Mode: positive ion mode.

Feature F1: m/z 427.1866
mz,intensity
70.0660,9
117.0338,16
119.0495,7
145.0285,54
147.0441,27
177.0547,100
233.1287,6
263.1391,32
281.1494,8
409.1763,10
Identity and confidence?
C23H27N2O6+; most likely C23H26N2O6 as [M+H]+. No structure assigned. Class: Cinnamic acids and derivatives. Energy setting: 27.5.
Fragment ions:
- 70.0660: C4H8N+
- 117.0338: C8H5O+
- 119.0495: C8H7O+
- 145.0285: C9H5O2+
- 147.0441: C9H7O2+
- 177.0547: C10H9O3+
- 233.1287: C13H17N2O2+
- 263.1391: C14H19N2O3+
- 281.1494: C14H21N2O4+
- 409.1763: C23H25N2O5+ loss of H2O

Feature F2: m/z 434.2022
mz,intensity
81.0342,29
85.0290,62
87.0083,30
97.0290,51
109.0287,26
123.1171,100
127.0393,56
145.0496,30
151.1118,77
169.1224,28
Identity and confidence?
C19H32NO10+; most likely C19H28O10 as [M+NH4]+. No structure assigned. Energy setting: 27.5.
Fragment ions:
- 81.0342: C5H5O+
- 85.0290: C4H5O2+
- 87.0083: C3H3O3+
- 97.0290: C5H5O2+
- 109.0287: C6H5O2+
- 123.1171: C9H15+
- 127.0393: C6H7O3+
- 145.0496: C6H9O4+
- 151.1118: C10H15O+
- 169.1224: C10H17O2+

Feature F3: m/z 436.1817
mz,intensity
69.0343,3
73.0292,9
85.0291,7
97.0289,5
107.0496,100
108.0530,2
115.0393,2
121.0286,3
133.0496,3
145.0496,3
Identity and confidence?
C18H30NO11+; most likely C18H26O11 as [M+NH4]+. No structure assigned. Energy setting: 27.5.
Fragment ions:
- 73.0292: C3H5O2+
- 85.0291: C4H5O2+
- 97.0289: C5H5O2+
- 107.0496: C7H7O+
Chance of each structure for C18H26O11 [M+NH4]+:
- OCc1ccccc1OC1OC(COC2OCC(O)(CO)C2O)C(O)C(O)C1O: 0.07
- OCc1ccc(OC2OC(COC3OCC(O)(CO)C3O)C(O)C(O)C2O)cc1: 0.07
- OCC1(O)COC(OCC2OC(OCc3ccc(O)cc3)C(O)C(O)C2O)C1O: 0.06
- OCC1OC(OCc2ccc(O)cc2)C(O)C(O)C1(O)C1OCC(O)(CO)C1O: 0.04
- not listed: 0.76

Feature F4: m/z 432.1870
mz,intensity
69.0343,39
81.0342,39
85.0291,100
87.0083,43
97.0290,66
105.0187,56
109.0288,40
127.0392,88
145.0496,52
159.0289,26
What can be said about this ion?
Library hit: Cc1cc(OC2OC(COC(=O)CC(=O)O)C(O)C(O)C2O)c(C(C)C)cc1O; C19H26O10; [M+NH4]+. No standard was run, so an isomer is possible. Belongs to Lipids and lipid-like molecules > Prenol lipids. Energy setting: 27.5.
Fragment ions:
- 69.0343: C4H5O+
- 81.0342: C5H5O+
- 85.0291: C4H5O2+
- 87.0083: C3H3O3+
- 97.0290: C5H5O2+
- 105.0187: C3H5O4+
- 109.0288: C6H5O2+
- 127.0392: C6H7O3+
- 145.0496: C6H9O4+
- 159.0289: C6H7O5+

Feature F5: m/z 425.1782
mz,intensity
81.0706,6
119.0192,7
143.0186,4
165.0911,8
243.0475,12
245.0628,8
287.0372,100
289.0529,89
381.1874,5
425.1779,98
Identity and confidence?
C19H30NaO9+; most likely C19H30O9 as [M+Na]+. No structure assigned. Energy setting: 27.5.
Fragment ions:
- 81.0706: C6H9+
- 143.0186: C2H7O7+
- 165.0911: C10H13O2+
- 243.0475: C8H12NaO7+
- 245.0628: C8H14NaO7+
- 287.0372: C9H12NaO9+
- 289.0529: C9H14NaO9+
- 425.1779: precursor
Chance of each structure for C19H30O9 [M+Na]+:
- C=CC(C)(CCC=C(C)C)OC1OC(COC(=O)CC(=O)O)C(O)C(O)C1O: 0.49
- CC(C)=CCCC(C)=CCOC1OC(COC(=O)CC(=O)O)C(O)C(O)C1O: 0.18
- not listed: 0.33

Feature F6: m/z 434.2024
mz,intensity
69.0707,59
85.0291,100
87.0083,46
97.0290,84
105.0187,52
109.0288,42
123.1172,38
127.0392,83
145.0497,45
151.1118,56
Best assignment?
C19H32NO10+; most likely C19H28O10 as [M+NH4]+. No structure assigned. Energy setting: 27.5.
Fragment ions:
- 69.0707: C5H9+
- 85.0291: C4H5O2+
- 87.0083: C3H3O3+
- 97.0290: C5H5O2+
- 105.0187: C3H5O4+
- 109.0288: C6H5O2+
- 123.1172: C9H15+
- 127.0392: C6H7O3+
- 145.0497: C6H9O4+
- 151.1118: C10H15O+

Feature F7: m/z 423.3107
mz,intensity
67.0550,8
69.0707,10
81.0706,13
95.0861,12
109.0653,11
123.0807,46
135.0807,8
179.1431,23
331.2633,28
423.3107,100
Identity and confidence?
C25H43O5+; most likely C25H42O5 as [M+H]+. No structure assigned. Energy setting: 27.5.
Fragment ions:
- 67.0550: C5H7+
- 69.0707: C5H9+
- 81.0706: C6H9+
- 95.0861: C7H11+
- 109.0653: C7H9O+
- 123.0807: C8H11O+
- 135.0807: C9H11O+
- 179.1431: C12H19O+
- 331.2633: C22H35O2+ loss of C3H8O3
- 423.3107: precursor
Chance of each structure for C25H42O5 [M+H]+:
- CCCCCc1oc(C=CCCCCCCCCC(=O)OCC(O)CO)c(C)c1C (in silico): 0.16
- not listed: 0.84

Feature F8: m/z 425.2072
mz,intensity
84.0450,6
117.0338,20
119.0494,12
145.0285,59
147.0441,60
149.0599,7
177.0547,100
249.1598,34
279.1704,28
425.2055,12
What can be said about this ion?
C24H29N2O5+; most likely C24H28N2O5 as [M+H]+. No structure assigned. Class: Cinnamic acids and derivatives. Energy setting: 27.5.
Fragment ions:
- 84.0450: C4H6NO+
- 117.0338: C8H5O+
- 119.0494: C8H7O+
- 145.0285: C9H5O2+
- 147.0441: C9H7O2+
- 149.0599: C9H9O2+
- 177.0547: C10H9O3+
- 249.1598: C14H21N2O2+
- 279.1704: C15H23N2O3+
- 425.2055: precursor
Chance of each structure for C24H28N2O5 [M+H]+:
- COc1cc(C=CC(=O)NCCCCCNC(=O)C=Cc2ccc(O)cc2)ccc1O (in silico): 0.22
- not listed: 0.78

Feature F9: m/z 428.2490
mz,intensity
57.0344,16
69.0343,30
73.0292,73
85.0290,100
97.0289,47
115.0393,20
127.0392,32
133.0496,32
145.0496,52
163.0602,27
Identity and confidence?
C18H38NO10+; most likely C18H34O10 as [M+NH4]+. No structure assigned. Class: Fatty Acyls. Energy setting: 27.5.
Fragment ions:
- 57.0344: C3H5O+
- 69.0343: C4H5O+
- 73.0292: C3H5O2+
- 85.0290: C4H5O2+
- 97.0289: C5H5O2+
- 115.0393: C5H7O3+
- 127.0392: C6H7O3+
- 133.0496: C5H9O4+
- 145.0496: C6H9O4+
- 163.0602: C6H11O5+
Chance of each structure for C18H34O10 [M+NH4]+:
- CCCCCCCOC1OC(COC2OCC(O)C(O)C2O)C(O)C(O)C1O (in silico): 0.20
- not listed: 0.80

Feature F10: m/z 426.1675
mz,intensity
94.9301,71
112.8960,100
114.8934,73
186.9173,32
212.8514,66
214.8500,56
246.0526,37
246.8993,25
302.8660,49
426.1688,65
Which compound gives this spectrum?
No annotation. Energy setting: 27.5.

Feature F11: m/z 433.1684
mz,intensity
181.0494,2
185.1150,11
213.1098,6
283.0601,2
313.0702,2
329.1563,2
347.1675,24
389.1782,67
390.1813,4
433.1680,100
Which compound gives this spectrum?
C17H30NaO11+; most likely C17H30O11 as [M+Na]+. No structure assigned. Energy setting: 27.5.
Fragment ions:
- 185.1150: C8H18NaO3+
- 213.1098: C9H18NaO4+
- 347.1675: C14H28NaO8+ loss of C3H2O3
- 389.1782: C16H30NaO9+ loss of CO2
- 433.1680: precursor

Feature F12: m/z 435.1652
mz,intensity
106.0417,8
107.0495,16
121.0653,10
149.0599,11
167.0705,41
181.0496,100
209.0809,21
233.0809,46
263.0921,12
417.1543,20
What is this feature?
C22H27O9+; most likely C22H26O9 as [M+H]+. No structure assigned. Class: Furanoid lignans. Energy setting: 27.5.
Fragment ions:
- 107.0495: C7H7O+
- 121.0653: C8H9O+
- 149.0599: C9H9O2+
- 167.0705: C9H11O3+
- 181.0496: C9H9O4+
- 209.0809: C11H13O4+
- 233.0809: C13H13O4+
- 263.0921: C14H15O5+
- 417.1543: C22H25O8+ loss of H2O
Chance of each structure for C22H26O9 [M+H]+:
- Ciwujiatone, COc1cc(C(=O)C2COC(c3cc(OC)c(O)c(OC)c3)C2CO)cc(OC)c1O: 0.45
- not listed: 0.55

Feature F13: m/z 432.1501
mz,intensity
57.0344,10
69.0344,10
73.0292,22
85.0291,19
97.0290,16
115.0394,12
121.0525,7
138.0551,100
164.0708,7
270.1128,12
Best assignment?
C18H26NO11+; most likely C18H25NO11 as [M+H]+. No structure assigned. Energy setting: 27.5.
Fragment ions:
- 57.0344: C3H5O+
- 69.0344: C4H5O+
- 73.0292: C3H5O2+
- 85.0291: C4H5O2+
- 97.0290: C5H5O2+
- 115.0394: C5H7O3+
- 138.0551: C7H8NO2+
- 164.0708: C9H10NO2+
- 270.1128: C16H16NO3+

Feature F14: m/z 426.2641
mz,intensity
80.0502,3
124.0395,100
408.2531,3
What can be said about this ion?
C26H36NO4+; most likely C26H35NO4 as [M+H]+. No structure assigned. Class: Prenol lipids. Energy setting: 27.5.
Fragment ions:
- 124.0395: C6H6NO2+
Chance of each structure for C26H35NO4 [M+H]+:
- CC1CC23CCC4C(C)(C(=O)O)CCC(OC(=O)c5cccnc5)C4(C)C2CCC1C3: 0.14
- not listed: 0.86

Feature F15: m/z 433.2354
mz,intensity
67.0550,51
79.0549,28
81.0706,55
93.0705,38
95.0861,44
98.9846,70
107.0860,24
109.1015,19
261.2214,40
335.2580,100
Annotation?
C21H38O7P+; most likely C21H37O7P as [M+H]+. No structure assigned. Energy setting: 27.5.
Fragment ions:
- 67.0550: C5H7+
- 79.0549: C6H7+
- 81.0706: C6H9+
- 93.0705: C7H9+
- 95.0861: C7H11+
- 98.9846: H4O4P+
- 107.0860: C8H11+
- 109.1015: C8H13+
- 261.2214: C18H29O+
- 335.2580: C21H35O3+ loss of H3PO4

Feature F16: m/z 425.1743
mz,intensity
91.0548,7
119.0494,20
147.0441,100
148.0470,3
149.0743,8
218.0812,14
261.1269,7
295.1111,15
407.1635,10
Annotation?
C20H29N2O6S+; most likely C20H28N2O6S as [M+H]+. No structure assigned. Energy setting: 27.5.
Fragment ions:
- 91.0548: C7H7+
- 119.0494: C8H7O+
- 147.0441: C9H7O2+
- 149.0743: C5H13N2OS+
- 218.0812: C12H12NO3+
- 295.1111: C14H19N2O3S+
- 407.1635: C20H27N2O5S+ loss of H2O
Chance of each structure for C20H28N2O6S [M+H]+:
- CC(C)(CO)C(O)C(=O)NCCC(=O)NCCSC(=O)C=Cc1ccc(O)cc1 (in silico): 0.17
- not listed: 0.83

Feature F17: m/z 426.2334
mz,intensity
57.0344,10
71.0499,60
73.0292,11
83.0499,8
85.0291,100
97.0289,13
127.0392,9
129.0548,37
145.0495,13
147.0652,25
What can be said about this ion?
C18H36NO10+; most likely C18H32O10 as [M+NH4]+. No structure assigned. Class: Fatty Acyls. Energy setting: 27.5.
Fragment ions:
- 57.0344: C3H5O+
- 71.0499: C4H7O+
- 73.0292: C3H5O2+
- 83.0499: C5H7O+
- 85.0291: C4H5O2+
- 97.0289: C5H5O2+
- 127.0392: C6H7O3+
- 129.0548: C6H9O3+
- 145.0495: C6H9O4+
- 147.0652: C6H11O4+
Chance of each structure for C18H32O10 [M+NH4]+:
- CCC=CCCOC1OC(COC2OC(C)C(O)C(O)C2O)C(O)C(O)C1O: 0.17
- not listed: 0.83

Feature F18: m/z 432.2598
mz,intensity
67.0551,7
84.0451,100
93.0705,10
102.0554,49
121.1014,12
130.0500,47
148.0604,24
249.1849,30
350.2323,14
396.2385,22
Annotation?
C21H38NO8+; most likely C21H37NO8 as [M+H]+. No structure assigned. Class: Carboxylic acids and derivatives. Energy setting: 27.5.
Fragment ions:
- 67.0551: C5H7+
- 84.0451: C4H6NO+
- 93.0705: C7H9+
- 102.0554: C4H8NO2+
- 121.1014: C9H13+
- 130.0500: C5H8NO3+
- 148.0604: C5H10NO4+
- 249.1849: C16H25O2+
- 350.2323: C20H32NO4+ loss of CH6O4
- 396.2385: C21H34NO6+ loss of 2 H2O
Chance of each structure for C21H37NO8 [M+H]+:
- O=C(O)CCCCCCC(O)CCCCCCCC(=O)NC(CCC(=O)O)C(=O)O (in silico): 0.08
- O=C(O)CCCCCCCC(O)CCCCCCC(=O)NC(CCC(=O)O)C(=O)O (in silico): 0.03
- not listed: 0.89

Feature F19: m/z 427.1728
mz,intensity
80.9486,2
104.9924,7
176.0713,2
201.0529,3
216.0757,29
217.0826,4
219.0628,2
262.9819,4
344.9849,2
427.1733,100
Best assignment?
No confident match or formula. Energy setting: 27.5.

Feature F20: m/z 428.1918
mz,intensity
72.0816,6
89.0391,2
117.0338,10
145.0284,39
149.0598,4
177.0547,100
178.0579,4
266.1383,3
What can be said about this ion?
Ion formula C20H30NO9+; adduct and structure open. Energy setting: 27.5.
Fragment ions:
- 72.0816: C4H10N+
- 117.0338: C8H5O+
- 145.0284: C9H5O2+
- 177.0547: C10H9O3+

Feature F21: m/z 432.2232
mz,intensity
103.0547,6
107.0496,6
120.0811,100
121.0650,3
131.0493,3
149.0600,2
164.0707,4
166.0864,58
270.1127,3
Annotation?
Level 4: C20H34NO9+. Energy setting: 27.5.
Fragment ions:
- 103.0547: C8H7+
- 107.0496: C7H7O+
- 166.0864: C9H12NO2+

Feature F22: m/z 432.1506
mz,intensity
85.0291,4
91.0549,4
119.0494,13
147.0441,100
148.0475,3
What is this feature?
C18H26NO11+; most likely C18H22O11 as [M+NH4]+. No structure assigned. Energy setting: 27.5.
Fragment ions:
- 85.0291: C4H5O2+
- 119.0494: C8H7O+
- 147.0441: C9H7O2+

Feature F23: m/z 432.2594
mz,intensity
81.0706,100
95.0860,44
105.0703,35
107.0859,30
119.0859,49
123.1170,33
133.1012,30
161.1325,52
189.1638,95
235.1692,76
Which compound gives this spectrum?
C21H38NO8+; most likely C21H34O8 as [M+NH4]+. No structure assigned. Class: Prenol lipids. Energy setting: 27.5.
Fragment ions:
- 81.0706: C6H9+
- 95.0860: C7H11+
- 105.0703: C8H9+
- 107.0859: C8H11+
- 119.0859: C9H11+
- 123.1170: C9H15+
- 133.1012: C10H13+
- 161.1325: C12H17+
- 189.1638: C14H21+
- 235.1692: C15H23O2+

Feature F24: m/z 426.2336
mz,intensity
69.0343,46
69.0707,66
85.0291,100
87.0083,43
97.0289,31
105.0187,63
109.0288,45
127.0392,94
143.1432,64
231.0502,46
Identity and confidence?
C18H36NO10+; most likely C18H32O10 as [M+NH4]+. No structure assigned. Class: Fatty Acyls. Energy setting: 27.5.
Fragment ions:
- 69.0343: C4H5O+
- 69.0707: C5H9+
- 85.0291: C4H5O2+
- 87.0083: C3H3O3+
- 97.0289: C5H5O2+
- 105.0187: C3H5O4+
- 109.0288: C6H5O2+
- 127.0392: C6H7O3+
- 143.1432: C9H19O+
- 231.0502: C9H11O7+

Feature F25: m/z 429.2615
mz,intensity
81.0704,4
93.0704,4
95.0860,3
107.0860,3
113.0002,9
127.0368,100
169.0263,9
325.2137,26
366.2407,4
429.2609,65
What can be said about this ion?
C24H38NaO5+; most likely C24H38O5 as [M+Na]+. No structure assigned. Class: Prenol lipids. Energy setting: 27.5.
Fragment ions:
- 81.0704: C6H9+
- 127.0368: C4H8NaO3+
- 169.0263: C9H6NaO2+
- 325.2137: C20H30NaO2+
- 429.2609: precursor

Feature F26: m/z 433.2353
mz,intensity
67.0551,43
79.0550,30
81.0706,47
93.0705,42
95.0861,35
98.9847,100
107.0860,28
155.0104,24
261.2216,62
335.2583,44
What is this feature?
C21H38O7P+; most likely C21H37O7P as [M+H]+. No structure assigned. Class: Glycerophospholipids. Energy setting: 27.5.
Fragment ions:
- 67.0551: C5H7+
- 79.0550: C6H7+
- 81.0706: C6H9+
- 93.0705: C7H9+
- 95.0861: C7H11+
- 98.9847: H4O4P+
- 107.0860: C8H11+
- 155.0104: C3H8O5P+
- 261.2216: C18H29O+
- 335.2583: C21H35O3+ loss of H3PO4

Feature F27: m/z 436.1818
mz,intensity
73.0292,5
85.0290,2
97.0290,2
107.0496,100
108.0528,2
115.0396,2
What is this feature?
C18H30NO11+; most likely C18H26O11 as [M+NH4]+. No structure assigned. Energy setting: 27.5.
Fragment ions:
- 73.0292: C3H5O2+
- 107.0496: C7H7O+
Chance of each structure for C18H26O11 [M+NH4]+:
- OCc1ccccc1OC1OC(COC2OCC(O)(CO)C2O)C(O)C(O)C1O: 0.07
- OCc1ccc(OC2OC(COC3OCC(O)(CO)C3O)C(O)C(O)C2O)cc1: 0.07
- OCC1(O)COC(OCC2OC(OCc3ccc(O)cc3)C(O)C(O)C2O)C1O: 0.06
- OCC1OC(OCc2ccc(O)cc2)C(O)C(O)C1(O)C1OCC(O)(CO)C1O: 0.04
- not listed: 0.76

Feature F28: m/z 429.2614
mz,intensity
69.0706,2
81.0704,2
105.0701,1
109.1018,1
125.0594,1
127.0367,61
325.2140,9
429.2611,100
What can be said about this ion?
C24H38NaO5+; most likely C24H38O5 as [M+Na]+. No structure assigned. Energy setting: 27.5.
Fragment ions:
- 127.0367: C4H8NaO3+
- 325.2140: C20H30NaO2+
- 429.2611: precursor

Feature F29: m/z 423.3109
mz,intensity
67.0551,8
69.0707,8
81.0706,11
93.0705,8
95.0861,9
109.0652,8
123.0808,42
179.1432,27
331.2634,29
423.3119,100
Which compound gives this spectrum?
C25H43O5+; most likely C25H42O5 as [M+H]+. No structure assigned. Energy setting: 27.5.
Fragment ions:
- 67.0551: C5H7+
- 69.0707: C5H9+
- 81.0706: C6H9+
- 93.0705: C7H9+
- 95.0861: C7H11+
- 109.0652: C7H9O+
- 123.0808: C8H11O+
- 179.1432: C12H19O+
- 331.2634: C22H35O2+ loss of C3H8O3
- 423.3119: precursor
Chance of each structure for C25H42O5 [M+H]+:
- CCCCCc1oc(C=CCCCCCCCCC(=O)OCC(O)CO)c(C)c1C (in silico): 0.16
- not listed: 0.84

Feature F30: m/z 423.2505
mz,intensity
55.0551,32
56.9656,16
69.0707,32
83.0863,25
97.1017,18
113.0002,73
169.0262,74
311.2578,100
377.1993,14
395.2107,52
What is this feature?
C20H40O7P+; most likely C20H39O7P as [M+H]+. No structure assigned. Class: Glycerophospholipids. Energy setting: 27.5.
Fragment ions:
- 55.0551: C4H7+
- 69.0707: C5H9+
- 83.0863: C6H11+
- 97.1017: C7H13+
- 113.0002: CH6O4P+
- 169.0262: C4H10O5P+
- 311.2578: C19H35O3+
Chance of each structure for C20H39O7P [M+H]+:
- CCCCCCC=CCCCCCCCC(=O)OCC(O)COP(=O)(O)OC (in silico): 0.18
- not listed: 0.82

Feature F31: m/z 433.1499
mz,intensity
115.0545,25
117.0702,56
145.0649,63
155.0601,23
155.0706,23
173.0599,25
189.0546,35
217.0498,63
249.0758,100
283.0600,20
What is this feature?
C22H25O9+; most likely C22H24O9 as [M+H]+. No structure assigned. Energy setting: 27.5.
Fragment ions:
- 115.0545: C9H7+
- 117.0702: C9H9+
- 145.0649: C10H9O+
- 155.0706: C8H11O3+
- 173.0599: C11H9O2+
- 189.0546: C11H9O3+
- 217.0498: C12H9O4+
- 249.0758: C13H13O5+
- 283.0600: C16H11O5+

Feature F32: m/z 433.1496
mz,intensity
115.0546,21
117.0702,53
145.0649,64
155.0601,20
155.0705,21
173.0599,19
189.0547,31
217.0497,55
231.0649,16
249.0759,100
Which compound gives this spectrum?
C22H25O9+; most likely C22H24O9 as [M+H]+. No structure assigned. Energy setting: 27.5.
Fragment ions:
- 115.0546: C9H7+
- 117.0702: C9H9+
- 145.0649: C10H9O+
- 155.0705: C8H11O3+
- 173.0599: C11H9O2+
- 189.0547: C11H9O3+
- 217.0497: C12H9O4+
- 231.0649: C13H11O4+
- 249.0759: C13H13O5+

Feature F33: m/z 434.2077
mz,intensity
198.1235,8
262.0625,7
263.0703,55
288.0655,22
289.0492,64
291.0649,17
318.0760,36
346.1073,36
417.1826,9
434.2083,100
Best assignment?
Ion formula probably C25H28N3O4+. Energy setting: 27.5.
Fragment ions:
- 198.1235: C9H16N3O2+
- 262.0625: C17H10O3+•
- 263.0703: C17H11O3+
- 288.0655: C18H10NO3+
- 291.0649: C18H11O4+
- 318.0760: C19H12NO4+
- 346.1073: C21H16NO4+ loss of C4H12N2
- 417.1826: C25H25N2O4+ loss of NH3
- 434.2083: precursor

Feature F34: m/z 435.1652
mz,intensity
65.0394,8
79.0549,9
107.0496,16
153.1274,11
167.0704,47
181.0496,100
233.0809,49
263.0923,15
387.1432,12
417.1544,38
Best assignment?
C22H27O9+; most likely C22H26O9 as [M+H]+. No structure assigned. Class: Furanoid lignans. Energy setting: 27.5.
Fragment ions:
- 65.0394: C5H5+
- 79.0549: C6H7+
- 107.0496: C7H7O+
- 153.1274: C10H17O+
- 167.0704: C9H11O3+
- 181.0496: C9H9O4+
- 233.0809: C13H13O4+
- 263.0923: C14H15O5+
- 387.1432: C21H23O7+ loss of CH4O2
- 417.1544: C22H25O8+ loss of H2O
Chance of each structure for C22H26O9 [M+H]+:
- Ciwujiatone, COc1cc(C(=O)C2COC(c3cc(OC)c(O)c(OC)c3)C2CO)cc(OC)c1O: 0.45
- not listed: 0.55

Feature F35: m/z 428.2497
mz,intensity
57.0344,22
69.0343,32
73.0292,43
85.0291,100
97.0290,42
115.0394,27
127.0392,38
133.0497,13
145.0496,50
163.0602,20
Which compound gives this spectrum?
C18H38NO10+; most likely C18H34O10 as [M+NH4]+. No structure assigned. Class: Fatty Acyls. Energy setting: 27.5.
Fragment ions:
- 57.0344: C3H5O+
- 69.0343: C4H5O+
- 73.0292: C3H5O2+
- 85.0291: C4H5O2+
- 97.0290: C5H5O2+
- 115.0394: C5H7O3+
- 127.0392: C6H7O3+
- 133.0497: C5H9O4+
- 145.0496: C6H9O4+
- 163.0602: C6H11O5+
Chance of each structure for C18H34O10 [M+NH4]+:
- CCCCCCCOC1OC(COC2OCC(O)C(O)C2O)C(O)C(O)C1O (in silico): 0.20
- not listed: 0.80

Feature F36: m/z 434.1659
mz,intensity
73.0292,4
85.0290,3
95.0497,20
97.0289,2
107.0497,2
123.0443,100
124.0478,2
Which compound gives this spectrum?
C18H28NO11+; most likely C18H24O11 as [M+NH4]+. No structure assigned. Class: Organooxygen compounds. Energy setting: 27.5.
Fragment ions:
- 95.0497: C6H7O+
- 123.0443: C7H7O2+
Chance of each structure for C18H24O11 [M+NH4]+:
- Paeonicluside, O=Cc1ccccc1OC1OC(COC2OCC(O)C(O)C2O)C(O)C(O)C1O: 0.25
- O=Cc1ccc(OC2OC(COC3OCC(O)C(O)C3O)C(O)C(O)C2O)cc1 (in silico): 0.11
- not listed: 0.64

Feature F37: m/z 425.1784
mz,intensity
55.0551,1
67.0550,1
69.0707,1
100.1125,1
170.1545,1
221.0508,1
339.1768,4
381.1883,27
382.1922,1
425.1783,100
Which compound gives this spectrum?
C19H30NaO9+; most likely C19H30O9 as [M+Na]+. No structure assigned. Class: Prenol lipids. Energy setting: 27.5.
Fragment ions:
- 381.1883: C18H30NaO7+ loss of CO2
- 425.1783: precursor
Chance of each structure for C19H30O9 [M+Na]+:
- C=CC(C)(CCC=C(C)C)OC1OC(COC(=O)CC(=O)O)C(O)C(O)C1O: 0.13
- CC(C)=CCCC(C)=CCOC1OC(COC(=O)CC(=O)O)C(O)C(O)C1O: 0.12
- not listed: 0.75

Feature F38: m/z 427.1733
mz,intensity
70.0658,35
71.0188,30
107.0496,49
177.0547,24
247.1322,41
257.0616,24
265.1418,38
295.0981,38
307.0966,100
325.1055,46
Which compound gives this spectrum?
No annotation. Energy setting: 27.5.

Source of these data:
Source given for the study: Sagittaria trifolia
Acquired on: Q Exactive
Study: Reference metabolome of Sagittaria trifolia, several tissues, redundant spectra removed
